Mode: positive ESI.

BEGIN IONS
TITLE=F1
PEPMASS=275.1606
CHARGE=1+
56.050 40
67.921 31
70.066 252 C4H8N+
72.081 180 C4H10N+
84.045 141 C4H6NO+
84.081 245 C5H10N+
86.097 999 C5H12N+
102.055 47 C4H8NO2+
110.071 58
116.071 44 C5H10NO2+
120.081 240
129.102 187
130.086 36 C6H12NO2+
136.076 44 C8H10NO+
144.066 284 C6H10NO3+
159.092 41
162.076 559 C6H12NO4+
166.061 32
176.115 34
253.090 32
258.145 43
275.162 57 C12H23N2O5+ precursor
END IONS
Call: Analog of Leu-Glu (CC(C)CC(N)C(=O)NC(CCC(=O)O)C(=O)O); mass difference +14.0157, +CH2. Ion C12H23N2O5+, neutral C12H22N2O5. Probably one more CH2 (methylated form or homolog); the site is not known. The scaffold is a hypothesis. It comes off at 75 s.

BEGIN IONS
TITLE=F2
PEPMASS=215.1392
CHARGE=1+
70.065 999 C4H8N+ pyrrolinium (proline/pyrrolidine immonium)
72.081 165 C4H10N+ valine immonium
84.081 45 C5H10N+
84.960 22
86.097 144 C5H12N+
157.027 70
169.133 36 C9H17N2O+ (loss of CH2O2)
187.145 45 C9H19N2O2+ (loss of CO)
215.140 191 C10H19N2O3+ precursor
END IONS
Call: Level 2: H-Pro-Val-OH | C10H18N2O3 | [M+H]+ | CC(C)C(NC(=O)C1CCCN1)C(=O)O. Compound class: Carboxylic acids and derivatives. It comes off at 75 s.

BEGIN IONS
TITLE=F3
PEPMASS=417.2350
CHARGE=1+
70.065 420 C4H8N+
72.081 608 C4H10N+
74.060 38
84.045 104 C4H6NO+
84.081 158 C5H10N+
86.097 999 C5H12N+
87.100 40
101.071 57 C4H9N2O+
110.071 60 C5H8N3+
116.071 56 C5H10NO2+
129.102 206
130.050 121 C5H8NO3+
136.076 41 C8H10NO+
143.118 54 C7H15N2O+
147.077 225 C5H11N2O3+
171.113 37
173.129 33
185.165 156 C10H21N2O+
199.181 47 C11H23N2O+
213.160 44 C11H21N2O2+
229.155 60 C11H21N2O3+
260.159 31
END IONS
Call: Ion C18H33N4O7+, likely [M+H]+ of C18H32N4O7; structure open. Class: Polypeptides. It comes off at 75 s.

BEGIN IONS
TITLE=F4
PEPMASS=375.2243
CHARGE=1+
60.045 60 C2H6NO+
70.066 76 C4H8N+
72.081 714 C4H10N+
84.081 83 C5H10N+
86.097 999 C5H12N+
87.055 66 C3H7N2O+
87.100 66
120.081 36
128.107 51 C7H14NO+
129.102 171
130.086 57 C6H12NO2+
143.118 39
147.113 83 C6H15N2O2+
148.061 47 C5H10NO4+
159.113 45 C7H15N2O2+
173.129 903 C8H17N2O2+
174.132 41
175.108 382 C7H15N2O3+
199.181 196 C11H23N2O+
201.124 348 C9H17N2O3+
227.176 69 C12H23N2O2+
261.145 39
END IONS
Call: Ion C16H31N4O6+, likely [M+H]+ of C16H30N4O6; structure open. Class: Polypeptides. It comes off at 76 s.

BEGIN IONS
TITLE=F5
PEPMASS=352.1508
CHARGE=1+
70.065 263 C4H8N+
72.081 309 C4H10N+
74.061 33 C3H8NO+
84.045 180 C4H6NO+
84.081 186 C5H10N+
86.097 519 C5H12N+
102.055 130 C4H8NO2+
110.071 193 C5H8N3+
115.086 42
120.081 999 C8H10N+
124.040 51 C6H6NO2+
129.102 192
136.076 61 C8H10NO+
141.066 523 C6H9N2O2+
147.112 34
156.077 52 C6H10N3O2+
159.076 416 C6H11N2O3+
166.087 539 C9H12NO2+
170.060 33 C11H8NO+
187.071 226 C7H11N2O4+
223.108 34 C11H15N2O3+
281.113 35
END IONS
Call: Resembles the [M+H]+ spectrum of Glu-Val-Phe (CC(C)C(NC(=O)C(N)CCC(=O)O)C(=O)NC(Cc1ccccc1)C(=O)O, m/z 394.1973); the precursor differs by -C3H6. Ion C16H22N3O6+, neutral C16H21N3O6. The scaffold is a hypothesis. It comes off at 77 s.

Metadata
Organism or sample type: Mus musculus
Instrument: Q Exactive
Preparation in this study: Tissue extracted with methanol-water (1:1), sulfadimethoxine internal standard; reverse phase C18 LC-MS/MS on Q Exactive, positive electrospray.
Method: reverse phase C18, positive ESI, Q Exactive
Extract: methanol-water (1:1)
Data set: ABX 3D Mouse Plates 1-16
Repository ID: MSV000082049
